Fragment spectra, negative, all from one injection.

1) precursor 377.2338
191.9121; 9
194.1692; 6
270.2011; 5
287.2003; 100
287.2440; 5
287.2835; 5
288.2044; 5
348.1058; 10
Composition C22H33O5-; not identified further. Confidence 0.94. Eluted at 83 s. Collision energy 20.
Fragment ions: m/z 287.2003 C19H27O2- loss of C3H6O3

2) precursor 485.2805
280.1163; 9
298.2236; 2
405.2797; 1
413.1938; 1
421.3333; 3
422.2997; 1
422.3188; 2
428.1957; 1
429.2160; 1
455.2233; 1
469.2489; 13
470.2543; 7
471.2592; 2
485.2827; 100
Unknown. Eluted at 110 s. Collision energy 20.

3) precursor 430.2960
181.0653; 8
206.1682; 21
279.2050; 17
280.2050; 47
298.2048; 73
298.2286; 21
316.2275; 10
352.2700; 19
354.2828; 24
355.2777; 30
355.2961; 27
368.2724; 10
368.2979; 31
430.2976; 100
Not annotated. Eluted at 112 s. Collision energy 20.

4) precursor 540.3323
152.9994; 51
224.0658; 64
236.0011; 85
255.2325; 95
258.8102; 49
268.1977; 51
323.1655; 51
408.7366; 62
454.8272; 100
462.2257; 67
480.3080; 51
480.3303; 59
Fragments are those of a lysophosphatidylcholine. Mass fits LPC 16:0, C24H50NO7P, as [M+HCOO]-. Branching and the place of the chain on the backbone are not determined. Eluted at 116 s. Collision energy 20.
Fragment ions: m/z 480.3080 C23H47NO7P- loss of C2H4O2 | m/z 255.2325 C16H31O2-

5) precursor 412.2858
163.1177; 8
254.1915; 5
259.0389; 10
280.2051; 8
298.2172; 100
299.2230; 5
Unassigned. Eluted at 145 s. Collision energy 20.

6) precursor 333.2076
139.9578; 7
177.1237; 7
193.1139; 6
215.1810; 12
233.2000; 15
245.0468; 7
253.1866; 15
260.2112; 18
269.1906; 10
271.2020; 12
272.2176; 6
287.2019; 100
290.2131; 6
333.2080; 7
Composition C20H29O4-; not identified further. Confidence 0.97. Eluted at 165 s. Collision energy 20.
Fragment ions: m/z 333.2080 precursor | m/z 287.2019 C19H27O2- loss of CH2O2 | m/z 269.1906 C19H25O- loss of CH2O2 + H2O | m/z 215.1810 C16H23- loss of C4H6O4

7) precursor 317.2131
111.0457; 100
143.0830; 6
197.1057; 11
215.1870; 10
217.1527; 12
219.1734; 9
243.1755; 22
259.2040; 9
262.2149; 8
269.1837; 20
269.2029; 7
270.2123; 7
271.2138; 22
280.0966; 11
Composition C20H29O3-; not identified further. Class: Prenol lipids. Confidence 0.92. Eluted at 172 s. Collision energy 20.
Fragment ions: m/z 243.1755 C17H23O- loss of C3H6O2 | m/z 111.0457 C6H7O2-

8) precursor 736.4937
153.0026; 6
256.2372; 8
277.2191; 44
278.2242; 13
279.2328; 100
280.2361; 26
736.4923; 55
Ion C41H71NO8P-, likely [M-H]- of C41H72NO8P; structure open. Class: Glycerophospholipids. Confidence 0.95. Eluted at 198 s. Collision energy 20.
Fragment ions: m/z 736.4923 precursor | m/z 279.2328 C18H31O2- | m/z 277.2191 C18H29O2-

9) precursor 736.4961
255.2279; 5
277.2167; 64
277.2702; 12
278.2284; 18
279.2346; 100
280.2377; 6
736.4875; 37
Ion C41H71NO8P-, likely [M-H]- of C41H72NO8P; structure open. Class: Glycerophospholipids. Confidence 0.96. Eluted at 199 s. Collision energy 20.
Fragment ions: m/z 736.4875 precursor | m/z 279.2346 C18H31O2- | m/z 277.2167 C18H29O2-

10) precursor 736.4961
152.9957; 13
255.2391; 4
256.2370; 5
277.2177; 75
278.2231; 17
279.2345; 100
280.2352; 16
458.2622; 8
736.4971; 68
Ion C41H71NO8P-, likely [M-H]- of C41H72NO8P; structure open. Class: Glycerophospholipids. Confidence 0.96. Eluted at 199 s. Collision energy 20.
Fragment ions: m/z 736.4971 precursor | m/z 279.2345 C18H31O2- | m/z 277.2177 C18H29O2- | m/z 152.9957 C3H6O5P-

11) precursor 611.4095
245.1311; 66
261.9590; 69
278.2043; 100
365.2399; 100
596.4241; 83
No annotation. Eluted at 206 s. Collision energy 20.

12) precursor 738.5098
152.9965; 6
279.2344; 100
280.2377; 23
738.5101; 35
Ion C41H73NO8P-, likely [M-H]- of C41H74NO8P; structure open. Class: Glycerophospholipids. Confidence 0.99. Eluted at 208 s. Collision energy 20.
Fragment ions: m/z 738.5101 precursor | m/z 279.2344 C18H31O2- | m/z 152.9965 C3H6O5P-

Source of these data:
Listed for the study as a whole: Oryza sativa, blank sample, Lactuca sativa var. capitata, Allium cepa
MS platform: Waters Xevo G2 Q-Tof
This injection: tissue: spike inflorescence; organism: Zingiber mioga
Data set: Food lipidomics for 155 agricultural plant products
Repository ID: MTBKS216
